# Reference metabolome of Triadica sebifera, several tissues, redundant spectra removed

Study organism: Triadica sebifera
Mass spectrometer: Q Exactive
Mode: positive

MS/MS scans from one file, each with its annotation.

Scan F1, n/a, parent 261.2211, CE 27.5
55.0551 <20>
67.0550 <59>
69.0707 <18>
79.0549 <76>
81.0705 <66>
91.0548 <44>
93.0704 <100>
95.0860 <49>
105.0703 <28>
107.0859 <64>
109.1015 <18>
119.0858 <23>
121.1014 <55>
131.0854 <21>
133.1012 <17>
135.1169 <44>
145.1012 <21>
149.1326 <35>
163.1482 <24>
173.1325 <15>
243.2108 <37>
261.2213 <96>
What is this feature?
The ion is C18H29O+. Confidence 1.00.
Annotated peaks: m/z 261.2213 precursor; m/z 243.2108 C18H27+; m/z 173.1325 C13H17+; m/z 163.1482 C12H19+; m/z 149.1326 C11H17+; m/z 145.1012 C11H13+; m/z 135.1169 C10H15+; m/z 133.1012 C10H13+; m/z 131.0854 C10H11+; m/z 121.1014 C9H13+; m/z 119.0858 C9H11+; m/z 109.1015 C8H13+; m/z 107.0859 C8H11+; m/z 105.0703 C8H9+; m/z 95.0860 C7H11+; m/z 93.0704 C7H9+; m/z 91.0548 C7H7+; m/z 81.0705 C6H9+; m/z 79.0549 C6H7+; m/z 69.0707 C5H9+; m/z 67.0550 C5H7+; m/z 55.0551 C4H7+

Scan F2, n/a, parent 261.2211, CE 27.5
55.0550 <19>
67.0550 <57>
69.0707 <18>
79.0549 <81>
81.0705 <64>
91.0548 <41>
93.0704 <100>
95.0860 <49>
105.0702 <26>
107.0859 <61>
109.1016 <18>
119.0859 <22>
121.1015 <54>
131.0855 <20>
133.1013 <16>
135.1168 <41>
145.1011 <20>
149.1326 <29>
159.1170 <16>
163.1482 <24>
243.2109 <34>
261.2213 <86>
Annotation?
The ion is C18H29O+. Confidence 1.00.
Annotated peaks: m/z 261.2213 precursor; m/z 243.2109 C18H27+; m/z 163.1482 C12H19+; m/z 159.1170 C12H15+; m/z 149.1326 C11H17+; m/z 145.1011 C11H13+; m/z 135.1168 C10H15+; m/z 133.1013 C10H13+; m/z 131.0855 C10H11+; m/z 121.1015 C9H13+; m/z 119.0859 C9H11+; m/z 109.1016 C8H13+; m/z 107.0859 C8H11+; m/z 105.0702 C8H9+; m/z 95.0860 C7H11+; m/z 93.0704 C7H9+; m/z 91.0548 C7H7+; m/z 81.0705 C6H9+; m/z 79.0549 C6H7+; m/z 69.0707 C5H9+; m/z 67.0550 C5H7+; m/z 55.0550 C4H7+

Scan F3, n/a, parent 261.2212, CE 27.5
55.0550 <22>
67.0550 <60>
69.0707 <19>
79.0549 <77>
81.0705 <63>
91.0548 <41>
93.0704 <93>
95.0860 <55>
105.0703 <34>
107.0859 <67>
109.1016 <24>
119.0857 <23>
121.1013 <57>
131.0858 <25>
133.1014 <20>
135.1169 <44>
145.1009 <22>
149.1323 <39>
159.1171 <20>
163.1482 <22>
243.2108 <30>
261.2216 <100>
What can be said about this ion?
The ion is C18H29O+. Confidence 1.00.
Annotated peaks: m/z 261.2216 precursor; m/z 243.2108 C18H27+; m/z 163.1482 C12H19+; m/z 159.1171 C12H15+; m/z 149.1323 C11H17+; m/z 145.1009 C11H13+; m/z 135.1169 C10H15+; m/z 133.1014 C10H13+; m/z 131.0858 C10H11+; m/z 121.1013 C9H13+; m/z 119.0857 C9H11+; m/z 109.1016 C8H13+; m/z 107.0859 C8H11+; m/z 105.0703 C8H9+; m/z 95.0860 C7H11+; m/z 93.0704 C7H9+; m/z 91.0548 C7H7+; m/z 81.0705 C6H9+; m/z 79.0549 C6H7+; m/z 69.0707 C5H9+; m/z 67.0550 C5H7+; m/z 55.0550 C4H7+

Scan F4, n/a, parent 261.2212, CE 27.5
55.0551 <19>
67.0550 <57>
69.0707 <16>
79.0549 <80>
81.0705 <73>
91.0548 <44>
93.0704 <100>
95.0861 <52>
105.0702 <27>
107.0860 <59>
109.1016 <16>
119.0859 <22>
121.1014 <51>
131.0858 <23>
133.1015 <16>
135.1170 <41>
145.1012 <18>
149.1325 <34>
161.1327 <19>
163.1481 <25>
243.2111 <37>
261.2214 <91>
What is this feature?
The ion is C18H29O+. Confidence 1.00.
Annotated peaks: m/z 261.2214 precursor; m/z 243.2111 C18H27+; m/z 163.1481 C12H19+; m/z 161.1327 C12H17+; m/z 149.1325 C11H17+; m/z 145.1012 C11H13+; m/z 135.1170 C10H15+; m/z 133.1015 C10H13+; m/z 131.0858 C10H11+; m/z 121.1014 C9H13+; m/z 119.0859 C9H11+; m/z 109.1016 C8H13+; m/z 107.0860 C8H11+; m/z 105.0702 C8H9+; m/z 95.0861 C7H11+; m/z 93.0704 C7H9+; m/z 91.0548 C7H7+; m/z 81.0705 C6H9+; m/z 79.0549 C6H7+; m/z 69.0707 C5H9+; m/z 67.0550 C5H7+; m/z 55.0551 C4H7+

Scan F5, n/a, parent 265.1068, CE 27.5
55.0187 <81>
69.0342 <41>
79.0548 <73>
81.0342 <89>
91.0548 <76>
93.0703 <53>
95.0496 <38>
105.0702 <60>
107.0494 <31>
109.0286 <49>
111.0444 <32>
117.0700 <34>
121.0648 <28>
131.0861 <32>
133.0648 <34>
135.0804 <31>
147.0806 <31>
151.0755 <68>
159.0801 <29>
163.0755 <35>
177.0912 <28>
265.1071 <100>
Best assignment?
The ion is C14H17O5+. Confidence 1.00.
Annotated peaks: m/z 265.1071 precursor; m/z 177.0912 C11H13O2+; m/z 163.0755 C10H11O2+; m/z 159.0801 C11H11O+; m/z 151.0755 C9H11O2+; m/z 147.0806 C10H11O+; m/z 135.0804 C9H11O+; m/z 133.0648 C9H9O+; m/z 131.0861 C10H11+; m/z 121.0648 C8H9O+; m/z 117.0700 C9H9+; m/z 111.0444 C6H7O2+; m/z 109.0286 C6H5O2+; m/z 107.0494 C7H7O+; m/z 105.0702 C8H9+; m/z 95.0496 C6H7O+; m/z 93.0703 C7H9+; m/z 91.0548 C7H7+; m/z 81.0342 C5H5O+; m/z 79.0548 C6H7+; m/z 69.0342 C4H5O+; m/z 55.0187 C3H3O+

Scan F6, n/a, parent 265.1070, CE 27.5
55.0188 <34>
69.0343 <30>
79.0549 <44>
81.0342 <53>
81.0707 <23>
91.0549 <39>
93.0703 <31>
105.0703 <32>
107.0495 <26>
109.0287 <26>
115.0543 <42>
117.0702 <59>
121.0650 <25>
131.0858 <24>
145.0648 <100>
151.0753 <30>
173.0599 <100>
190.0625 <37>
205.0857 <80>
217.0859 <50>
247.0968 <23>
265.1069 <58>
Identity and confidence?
The ion is C14H17O5+. Confidence 0.99.
Annotated peaks: m/z 265.1069 precursor; m/z 247.0968 C14H15O4+; m/z 217.0859 C13H13O3+; m/z 205.0857 C12H13O3+; m/z 190.0625 C11H10O3+•; m/z 173.0599 C11H9O2+; m/z 151.0753 C9H11O2+; m/z 145.0648 C10H9O+; m/z 131.0858 C10H11+; m/z 121.0650 C8H9O+; m/z 117.0702 C9H9+; m/z 115.0543 C9H7+; m/z 109.0287 C6H5O2+; m/z 107.0495 C7H7O+; m/z 105.0703 C8H9+; m/z 93.0703 C7H9+; m/z 91.0549 C7H7+; m/z 81.0707 C6H9+; m/z 81.0342 C5H5O+; m/z 79.0549 C6H7+; m/z 69.0343 C4H5O+; m/z 55.0188 C3H3O+

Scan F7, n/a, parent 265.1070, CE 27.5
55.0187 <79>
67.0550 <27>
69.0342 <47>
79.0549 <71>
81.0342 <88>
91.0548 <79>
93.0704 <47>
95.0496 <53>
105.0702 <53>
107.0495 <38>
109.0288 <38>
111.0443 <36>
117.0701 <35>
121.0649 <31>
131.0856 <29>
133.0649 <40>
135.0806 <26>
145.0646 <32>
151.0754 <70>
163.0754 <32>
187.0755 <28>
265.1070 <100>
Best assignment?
The ion is C14H17O5+. Confidence 1.00.
Annotated peaks: m/z 265.1070 precursor; m/z 187.0755 C12H11O2+; m/z 163.0754 C10H11O2+; m/z 151.0754 C9H11O2+; m/z 145.0646 C10H9O+; m/z 135.0806 C9H11O+; m/z 133.0649 C9H9O+; m/z 131.0856 C10H11+; m/z 121.0649 C8H9O+; m/z 117.0701 C9H9+; m/z 111.0443 C6H7O2+; m/z 109.0288 C6H5O2+; m/z 107.0495 C7H7O+; m/z 105.0702 C8H9+; m/z 95.0496 C6H7O+; m/z 93.0704 C7H9+; m/z 91.0548 C7H7+; m/z 81.0342 C5H5O+; m/z 79.0549 C6H7+; m/z 69.0342 C4H5O+; m/z 67.0550 C5H7+; m/z 55.0187 C3H3O+

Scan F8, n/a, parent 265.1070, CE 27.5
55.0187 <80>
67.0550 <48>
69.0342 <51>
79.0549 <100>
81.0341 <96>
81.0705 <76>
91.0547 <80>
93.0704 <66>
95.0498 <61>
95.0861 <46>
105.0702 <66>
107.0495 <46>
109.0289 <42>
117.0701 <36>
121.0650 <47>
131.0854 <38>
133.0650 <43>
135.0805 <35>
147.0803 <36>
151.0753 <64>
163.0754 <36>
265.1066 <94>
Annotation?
The ion is C14H17O5+. Confidence 1.00.
Annotated peaks: m/z 265.1066 precursor; m/z 163.0754 C10H11O2+; m/z 151.0753 C9H11O2+; m/z 147.0803 C10H11O+; m/z 135.0805 C9H11O+; m/z 133.0650 C9H9O+; m/z 131.0854 C10H11+; m/z 121.0650 C8H9O+; m/z 117.0701 C9H9+; m/z 109.0289 C6H5O2+; m/z 107.0495 C7H7O+; m/z 105.0702 C8H9+; m/z 95.0861 C7H11+; m/z 95.0498 C6H7O+; m/z 93.0704 C7H9+; m/z 91.0547 C7H7+; m/z 81.0705 C6H9+; m/z 81.0341 C5H5O+; m/z 79.0549 C6H7+; m/z 69.0342 C4H5O+; m/z 67.0550 C5H7+; m/z 55.0187 C3H3O+

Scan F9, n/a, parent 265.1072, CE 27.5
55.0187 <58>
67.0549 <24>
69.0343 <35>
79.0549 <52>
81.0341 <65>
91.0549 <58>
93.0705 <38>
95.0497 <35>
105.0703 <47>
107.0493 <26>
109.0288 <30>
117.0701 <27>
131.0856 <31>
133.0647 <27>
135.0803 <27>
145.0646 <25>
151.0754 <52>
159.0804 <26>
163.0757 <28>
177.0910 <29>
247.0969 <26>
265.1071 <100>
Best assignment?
The ion is C14H17O5+. Confidence 1.00.
Annotated peaks: m/z 265.1071 precursor; m/z 247.0969 C14H15O4+; m/z 177.0910 C11H13O2+; m/z 163.0757 C10H11O2+; m/z 159.0804 C11H11O+; m/z 151.0754 C9H11O2+; m/z 145.0646 C10H9O+; m/z 135.0803 C9H11O+; m/z 133.0647 C9H9O+; m/z 131.0856 C10H11+; m/z 117.0701 C9H9+; m/z 109.0288 C6H5O2+; m/z 107.0493 C7H7O+; m/z 105.0703 C8H9+; m/z 95.0497 C6H7O+; m/z 93.0705 C7H9+; m/z 91.0549 C7H7+; m/z 81.0341 C5H5O+; m/z 79.0549 C6H7+; m/z 69.0343 C4H5O+; m/z 67.0549 C5H7+; m/z 55.0187 C3H3O+

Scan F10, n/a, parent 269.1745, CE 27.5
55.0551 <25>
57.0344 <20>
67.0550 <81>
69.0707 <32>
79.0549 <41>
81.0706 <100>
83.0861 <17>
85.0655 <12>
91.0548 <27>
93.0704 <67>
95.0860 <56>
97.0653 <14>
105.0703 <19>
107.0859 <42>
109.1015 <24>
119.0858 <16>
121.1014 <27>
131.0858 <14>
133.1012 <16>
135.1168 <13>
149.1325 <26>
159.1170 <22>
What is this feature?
The ion is C15H25O4+. Confidence 1.00.
Annotated peaks: m/z 159.1170 C12H15+; m/z 149.1325 C11H17+; m/z 135.1168 C10H15+; m/z 133.1012 C10H13+; m/z 131.0858 C10H11+; m/z 121.1014 C9H13+; m/z 119.0858 C9H11+; m/z 109.1015 C8H13+; m/z 107.0859 C8H11+; m/z 105.0703 C8H9+; m/z 97.0653 C6H9O+; m/z 95.0860 C7H11+; m/z 93.0704 C7H9+; m/z 91.0548 C7H7+; m/z 85.0655 C5H9O+; m/z 83.0861 C6H11+; m/z 81.0706 C6H9+; m/z 79.0549 C6H7+; m/z 69.0707 C5H9+; m/z 67.0550 C5H7+; m/z 57.0344 C3H5O+; m/z 55.0551 C4H7+

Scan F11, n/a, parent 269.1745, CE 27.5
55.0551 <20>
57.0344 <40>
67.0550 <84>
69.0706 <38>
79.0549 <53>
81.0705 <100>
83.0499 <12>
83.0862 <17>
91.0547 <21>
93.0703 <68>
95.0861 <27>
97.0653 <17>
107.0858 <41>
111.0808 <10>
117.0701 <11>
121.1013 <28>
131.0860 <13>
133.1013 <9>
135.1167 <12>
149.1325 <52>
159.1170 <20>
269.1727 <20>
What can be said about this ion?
The ion is C15H25O4+. Confidence 1.00.
Annotated peaks: m/z 159.1170 C12H15+; m/z 149.1325 C11H17+; m/z 135.1167 C10H15+; m/z 133.1013 C10H13+; m/z 131.0860 C10H11+; m/z 121.1013 C9H13+; m/z 117.0701 C9H9+; m/z 111.0808 C7H11O+; m/z 107.0858 C8H11+; m/z 97.0653 C6H9O+; m/z 95.0861 C7H11+; m/z 93.0703 C7H9+; m/z 91.0547 C7H7+; m/z 83.0862 C6H11+; m/z 83.0499 C5H7O+; m/z 81.0705 C6H9+; m/z 79.0549 C6H7+; m/z 69.0706 C5H9+; m/z 67.0550 C5H7+; m/z 57.0344 C3H5O+; m/z 55.0551 C4H7+

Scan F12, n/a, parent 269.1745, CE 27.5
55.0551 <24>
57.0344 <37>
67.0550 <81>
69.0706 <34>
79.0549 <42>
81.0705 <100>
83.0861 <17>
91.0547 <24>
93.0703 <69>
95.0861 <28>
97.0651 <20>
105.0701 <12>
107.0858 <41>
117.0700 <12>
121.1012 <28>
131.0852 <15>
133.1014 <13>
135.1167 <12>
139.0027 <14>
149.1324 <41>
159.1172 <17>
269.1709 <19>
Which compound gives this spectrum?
The ion is C15H25O4+. Confidence 1.00.
Annotated peaks: m/z 159.1172 C12H15+; m/z 149.1324 C11H17+; m/z 135.1167 C10H15+; m/z 133.1014 C10H13+; m/z 131.0852 C10H11+; m/z 121.1012 C9H13+; m/z 117.0700 C9H9+; m/z 107.0858 C8H11+; m/z 105.0701 C8H9+; m/z 97.0651 C6H9O+; m/z 95.0861 C7H11+; m/z 93.0703 C7H9+; m/z 91.0547 C7H7+; m/z 83.0861 C6H11+; m/z 81.0705 C6H9+; m/z 79.0549 C6H7+; m/z 69.0706 C5H9+; m/z 67.0550 C5H7+; m/z 57.0344 C3H5O+; m/z 55.0551 C4H7+

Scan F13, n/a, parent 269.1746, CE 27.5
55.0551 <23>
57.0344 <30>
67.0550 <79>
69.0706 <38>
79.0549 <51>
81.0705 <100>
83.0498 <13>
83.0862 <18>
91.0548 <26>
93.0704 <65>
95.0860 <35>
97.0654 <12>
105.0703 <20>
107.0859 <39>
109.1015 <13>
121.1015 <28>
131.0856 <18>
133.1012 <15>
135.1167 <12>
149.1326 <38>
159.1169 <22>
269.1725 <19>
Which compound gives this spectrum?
The ion is C15H25O4+. Confidence 1.00.
Annotated peaks: m/z 269.1725 precursor; m/z 159.1169 C12H15+; m/z 149.1326 C11H17+; m/z 135.1167 C10H15+; m/z 133.1012 C10H13+; m/z 131.0856 C10H11+; m/z 121.1015 C9H13+; m/z 109.1015 C8H13+; m/z 107.0859 C8H11+; m/z 105.0703 C8H9+; m/z 97.0654 C6H9O+; m/z 95.0860 C7H11+; m/z 93.0704 C7H9+; m/z 91.0548 C7H7+; m/z 83.0862 C6H11+; m/z 83.0498 C5H7O+; m/z 81.0705 C6H9+; m/z 79.0549 C6H7+; m/z 69.0706 C5H9+; m/z 67.0550 C5H7+; m/z 57.0344 C3H5O+; m/z 55.0551 C4H7+

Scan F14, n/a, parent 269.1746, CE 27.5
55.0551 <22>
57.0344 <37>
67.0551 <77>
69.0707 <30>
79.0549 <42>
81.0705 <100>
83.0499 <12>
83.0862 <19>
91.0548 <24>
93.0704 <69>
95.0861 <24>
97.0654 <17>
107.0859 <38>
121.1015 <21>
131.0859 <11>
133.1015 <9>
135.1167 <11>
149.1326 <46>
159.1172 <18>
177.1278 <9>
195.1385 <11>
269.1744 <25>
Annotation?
The ion is C15H25O4+. Confidence 1.00.
Annotated peaks: m/z 269.1744 precursor; m/z 195.1385 C12H19O2+; m/z 177.1278 C12H17O+; m/z 159.1172 C12H15+; m/z 149.1326 C11H17+; m/z 135.1167 C10H15+; m/z 133.1015 C10H13+; m/z 131.0859 C10H11+; m/z 121.1015 C9H13+; m/z 107.0859 C8H11+; m/z 97.0654 C6H9O+; m/z 95.0861 C7H11+; m/z 93.0704 C7H9+; m/z 91.0548 C7H7+; m/z 83.0862 C6H11+; m/z 83.0499 C5H7O+; m/z 81.0705 C6H9+; m/z 79.0549 C6H7+; m/z 69.0707 C5H9+; m/z 67.0551 C5H7+; m/z 57.0344 C3H5O+; m/z 55.0551 C4H7+

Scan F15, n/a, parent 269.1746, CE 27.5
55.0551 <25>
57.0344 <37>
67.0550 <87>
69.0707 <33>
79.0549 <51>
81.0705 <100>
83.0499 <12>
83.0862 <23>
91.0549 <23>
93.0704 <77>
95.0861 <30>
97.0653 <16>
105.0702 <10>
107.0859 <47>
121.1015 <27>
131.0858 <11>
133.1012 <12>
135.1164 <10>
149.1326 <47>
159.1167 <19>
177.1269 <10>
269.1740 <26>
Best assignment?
The ion is C15H25O4+. Confidence 1.00.
Annotated peaks: m/z 269.1740 precursor; m/z 177.1269 C12H17O+; m/z 159.1167 C12H15+; m/z 149.1326 C11H17+; m/z 135.1164 C10H15+; m/z 133.1012 C10H13+; m/z 131.0858 C10H11+; m/z 121.1015 C9H13+; m/z 107.0859 C8H11+; m/z 105.0702 C8H9+; m/z 97.0653 C6H9O+; m/z 95.0861 C7H11+; m/z 93.0704 C7H9+; m/z 91.0549 C7H7+; m/z 83.0862 C6H11+; m/z 83.0499 C5H7O+; m/z 81.0705 C6H9+; m/z 79.0549 C6H7+; m/z 69.0707 C5H9+; m/z 67.0550 C5H7+; m/z 57.0344 C3H5O+; m/z 55.0551 C4H7+

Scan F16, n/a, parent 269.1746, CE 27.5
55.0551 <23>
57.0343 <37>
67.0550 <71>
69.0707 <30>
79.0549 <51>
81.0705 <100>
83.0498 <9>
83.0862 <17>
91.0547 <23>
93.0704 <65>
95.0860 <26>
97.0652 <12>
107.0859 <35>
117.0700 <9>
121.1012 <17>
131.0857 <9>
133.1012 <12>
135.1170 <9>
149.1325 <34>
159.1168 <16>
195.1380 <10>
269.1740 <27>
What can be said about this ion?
The ion is C15H25O4+. Confidence 1.00.
Annotated peaks: m/z 269.1740 precursor; m/z 195.1380 C12H19O2+; m/z 159.1168 C12H15+; m/z 149.1325 C11H17+; m/z 135.1170 C10H15+; m/z 133.1012 C10H13+; m/z 131.0857 C10H11+; m/z 121.1012 C9H13+; m/z 117.0700 C9H9+; m/z 107.0859 C8H11+; m/z 97.0652 C6H9O+; m/z 95.0860 C7H11+; m/z 93.0704 C7H9+; m/z 91.0547 C7H7+; m/z 83.0862 C6H11+; m/z 83.0498 C5H7O+; m/z 81.0705 C6H9+; m/z 79.0549 C6H7+; m/z 69.0707 C5H9+; m/z 67.0550 C5H7+; m/z 57.0343 C3H5O+; m/z 55.0551 C4H7+

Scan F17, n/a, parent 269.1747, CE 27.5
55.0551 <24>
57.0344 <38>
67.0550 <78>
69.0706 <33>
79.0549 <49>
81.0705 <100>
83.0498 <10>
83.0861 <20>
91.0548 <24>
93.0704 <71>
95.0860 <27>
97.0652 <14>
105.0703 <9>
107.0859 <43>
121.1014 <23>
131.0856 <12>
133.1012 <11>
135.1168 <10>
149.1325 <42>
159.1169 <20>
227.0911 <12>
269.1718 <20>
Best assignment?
The ion is C15H25O4+. Confidence 1.00.
Annotated peaks: m/z 159.1169 C12H15+; m/z 149.1325 C11H17+; m/z 135.1168 C10H15+; m/z 133.1012 C10H13+; m/z 131.0856 C10H11+; m/z 121.1014 C9H13+; m/z 107.0859 C8H11+; m/z 105.0703 C8H9+; m/z 97.0652 C6H9O+; m/z 95.0860 C7H11+; m/z 93.0704 C7H9+; m/z 91.0548 C7H7+; m/z 83.0861 C6H11+; m/z 83.0498 C5H7O+; m/z 81.0705 C6H9+; m/z 79.0549 C6H7+; m/z 69.0706 C5H9+; m/z 67.0550 C5H7+; m/z 57.0344 C3H5O+; m/z 55.0551 C4H7+

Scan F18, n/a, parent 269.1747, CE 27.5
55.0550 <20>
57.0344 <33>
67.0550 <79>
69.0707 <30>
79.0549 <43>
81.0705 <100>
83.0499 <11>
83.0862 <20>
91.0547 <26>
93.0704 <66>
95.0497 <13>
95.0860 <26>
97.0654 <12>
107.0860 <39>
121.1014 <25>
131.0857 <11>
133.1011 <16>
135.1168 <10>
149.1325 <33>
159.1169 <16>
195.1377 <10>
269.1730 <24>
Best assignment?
The ion is C15H25O4+. Confidence 1.00.
Annotated peaks: m/z 269.1730 precursor; m/z 195.1377 C12H19O2+; m/z 159.1169 C12H15+; m/z 149.1325 C11H17+; m/z 135.1168 C10H15+; m/z 133.1011 C10H13+; m/z 131.0857 C10H11+; m/z 121.1014 C9H13+; m/z 107.0860 C8H11+; m/z 97.0654 C6H9O+; m/z 95.0860 C7H11+; m/z 95.0497 C6H7O+; m/z 93.0704 C7H9+; m/z 91.0547 C7H7+; m/z 83.0862 C6H11+; m/z 83.0499 C5H7O+; m/z 81.0705 C6H9+; m/z 79.0549 C6H7+; m/z 69.0707 C5H9+; m/z 67.0550 C5H7+; m/z 57.0344 C3H5O+; m/z 55.0550 C4H7+

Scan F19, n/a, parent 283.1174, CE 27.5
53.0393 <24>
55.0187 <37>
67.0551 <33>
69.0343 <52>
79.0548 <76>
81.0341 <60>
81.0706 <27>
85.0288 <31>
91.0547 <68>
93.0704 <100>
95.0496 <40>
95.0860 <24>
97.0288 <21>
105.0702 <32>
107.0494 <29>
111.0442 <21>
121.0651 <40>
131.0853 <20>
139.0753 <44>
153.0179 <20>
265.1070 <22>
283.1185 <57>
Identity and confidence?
The ion is C14H19O6+. Confidence 0.98.
Annotated peaks: m/z 283.1185 precursor; m/z 265.1070 C14H17O5+; m/z 153.0179 C7H5O4+; m/z 139.0753 C8H11O2+; m/z 131.0853 C10H11+; m/z 121.0651 C8H9O+; m/z 111.0442 C6H7O2+; m/z 107.0494 C7H7O+; m/z 105.0702 C8H9+; m/z 97.0288 C5H5O2+; m/z 95.0860 C7H11+; m/z 95.0496 C6H7O+; m/z 93.0704 C7H9+; m/z 91.0547 C7H7+; m/z 85.0288 C4H5O2+; m/z 81.0706 C6H9+; m/z 81.0341 C5H5O+; m/z 79.0548 C6H7+; m/z 69.0343 C4H5O+; m/z 67.0551 C5H7+; m/z 55.0187 C3H3O+; m/z 53.0393 C4H5+

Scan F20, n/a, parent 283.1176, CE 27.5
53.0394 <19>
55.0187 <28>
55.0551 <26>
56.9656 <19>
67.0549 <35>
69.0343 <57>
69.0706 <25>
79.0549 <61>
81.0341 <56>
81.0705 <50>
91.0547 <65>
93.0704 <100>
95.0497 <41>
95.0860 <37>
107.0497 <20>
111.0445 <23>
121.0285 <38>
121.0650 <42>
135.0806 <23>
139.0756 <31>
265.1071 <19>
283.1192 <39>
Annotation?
The ion is C14H19O6+. Confidence 0.98.
Annotated peaks: m/z 283.1192 precursor; m/z 265.1071 C14H17O5+; m/z 139.0756 C8H11O2+; m/z 135.0806 C9H11O+; m/z 121.0650 C8H9O+; m/z 121.0285 C7H5O2+; m/z 111.0445 C6H7O2+; m/z 107.0497 C7H7O+; m/z 95.0860 C7H11+; m/z 95.0497 C6H7O+; m/z 93.0704 C7H9+; m/z 91.0547 C7H7+; m/z 81.0705 C6H9+; m/z 81.0341 C5H5O+; m/z 79.0549 C6H7+; m/z 69.0706 C5H9+; m/z 69.0343 C4H5O+; m/z 67.0549 C5H7+; m/z 55.0551 C4H7+; m/z 55.0187 C3H3O+; m/z 53.0394 C4H5+

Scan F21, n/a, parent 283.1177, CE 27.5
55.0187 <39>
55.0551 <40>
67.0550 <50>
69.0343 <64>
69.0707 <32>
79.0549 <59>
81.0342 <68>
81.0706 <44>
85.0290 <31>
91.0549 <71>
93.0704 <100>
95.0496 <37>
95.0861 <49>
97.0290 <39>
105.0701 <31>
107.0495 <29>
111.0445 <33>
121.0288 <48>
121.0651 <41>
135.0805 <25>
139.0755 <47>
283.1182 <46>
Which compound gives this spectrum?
The ion is C14H19O6+. Confidence 0.98.
Annotated peaks: m/z 283.1182 precursor; m/z 139.0755 C8H11O2+; m/z 135.0805 C9H11O+; m/z 121.0651 C8H9O+; m/z 121.0288 C7H5O2+; m/z 111.0445 C6H7O2+; m/z 107.0495 C7H7O+; m/z 105.0701 C8H9+; m/z 97.0290 C5H5O2+; m/z 95.0861 C7H11+; m/z 95.0496 C6H7O+; m/z 93.0704 C7H9+; m/z 91.0549 C7H7+; m/z 85.0290 C4H5O2+; m/z 81.0706 C6H9+; m/z 81.0342 C5H5O+; m/z 79.0549 C6H7+; m/z 69.0707 C5H9+; m/z 69.0343 C4H5O+; m/z 67.0550 C5H7+; m/z 55.0551 C4H7+; m/z 55.0187 C3H3O+

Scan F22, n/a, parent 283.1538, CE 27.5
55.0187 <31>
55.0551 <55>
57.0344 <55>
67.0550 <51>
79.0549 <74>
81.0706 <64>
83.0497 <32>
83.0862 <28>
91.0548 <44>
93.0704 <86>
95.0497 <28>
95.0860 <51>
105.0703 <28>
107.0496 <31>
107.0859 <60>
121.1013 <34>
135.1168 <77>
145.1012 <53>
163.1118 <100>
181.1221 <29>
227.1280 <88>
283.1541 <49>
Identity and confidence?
Ion C15H23O5+, likely [M+H]+ of C15H22O5; structure open. Confidence 0.81.
Annotated peaks: m/z 283.1541 precursor; m/z 227.1280 C12H19O4+; m/z 181.1221 C11H17O2+; m/z 163.1118 C11H15O+; m/z 145.1012 C11H13+; m/z 135.1168 C10H15+; m/z 121.1013 C9H13+; m/z 107.0859 C8H11+; m/z 107.0496 C7H7O+; m/z 105.0703 C8H9+; m/z 95.0860 C7H11+; m/z 95.0497 C6H7O+; m/z 93.0704 C7H9+; m/z 91.0548 C7H7+; m/z 83.0862 C6H11+; m/z 83.0497 C5H7O+; m/z 81.0706 C6H9+; m/z 79.0549 C6H7+; m/z 67.0550 C5H7+; m/z 57.0344 C3H5O+; m/z 55.0551 C4H7+; m/z 55.0187 C3H3O+

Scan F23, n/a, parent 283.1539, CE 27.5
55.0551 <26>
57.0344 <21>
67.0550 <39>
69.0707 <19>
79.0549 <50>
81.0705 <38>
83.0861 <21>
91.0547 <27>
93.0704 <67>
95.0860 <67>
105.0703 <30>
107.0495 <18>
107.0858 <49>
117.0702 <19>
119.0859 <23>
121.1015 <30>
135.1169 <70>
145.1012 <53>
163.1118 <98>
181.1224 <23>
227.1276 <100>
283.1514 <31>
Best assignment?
Ion C15H23O5+, likely [M+H]+ of C15H22O5; structure open. Confidence 0.81.
Annotated peaks: m/z 283.1514 precursor; m/z 227.1276 C12H19O4+; m/z 181.1224 C11H17O2+; m/z 163.1118 C11H15O+; m/z 145.1012 C11H13+; m/z 135.1169 C10H15+; m/z 121.1015 C9H13+; m/z 119.0859 C9H11+; m/z 117.0702 C9H9+; m/z 107.0858 C8H11+; m/z 107.0495 C7H7O+; m/z 105.0703 C8H9+; m/z 95.0860 C7H11+; m/z 93.0704 C7H9+; m/z 91.0547 C7H7+; m/z 83.0861 C6H11+; m/z 81.0705 C6H9+; m/z 79.0549 C6H7+; m/z 69.0707 C5H9+; m/z 67.0550 C5H7+; m/z 57.0344 C3H5O+; m/z 55.0551 C4H7+

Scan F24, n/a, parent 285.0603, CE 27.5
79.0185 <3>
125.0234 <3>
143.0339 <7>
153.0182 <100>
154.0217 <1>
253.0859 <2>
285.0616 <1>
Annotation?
The ion is C12H13O8+. Confidence 1.00.
Annotated peaks: m/z 285.0616 precursor; m/z 153.0182 C7H5O4+; m/z 143.0339 C6H7O4+

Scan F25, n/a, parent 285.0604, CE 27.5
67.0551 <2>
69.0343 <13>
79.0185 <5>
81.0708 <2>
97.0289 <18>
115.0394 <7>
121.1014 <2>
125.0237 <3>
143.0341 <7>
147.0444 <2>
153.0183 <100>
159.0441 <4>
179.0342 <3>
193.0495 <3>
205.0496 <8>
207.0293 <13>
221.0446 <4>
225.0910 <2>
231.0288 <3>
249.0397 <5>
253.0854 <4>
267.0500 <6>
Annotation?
The ion is C12H13O8+. Confidence 1.00.
Annotated peaks: m/z 267.0500 C12H11O7+; m/z 249.0397 C12H9O6+; m/z 207.0293 C10H7O5+; m/z 205.0496 C11H9O4+; m/z 159.0441 C10H7O2+; m/z 153.0183 C7H5O4+; m/z 143.0341 C6H7O4+; m/z 115.0394 C5H7O3+; m/z 97.0289 C5H5O2+; m/z 79.0185 C5H3O+; m/z 69.0343 C4H5O+
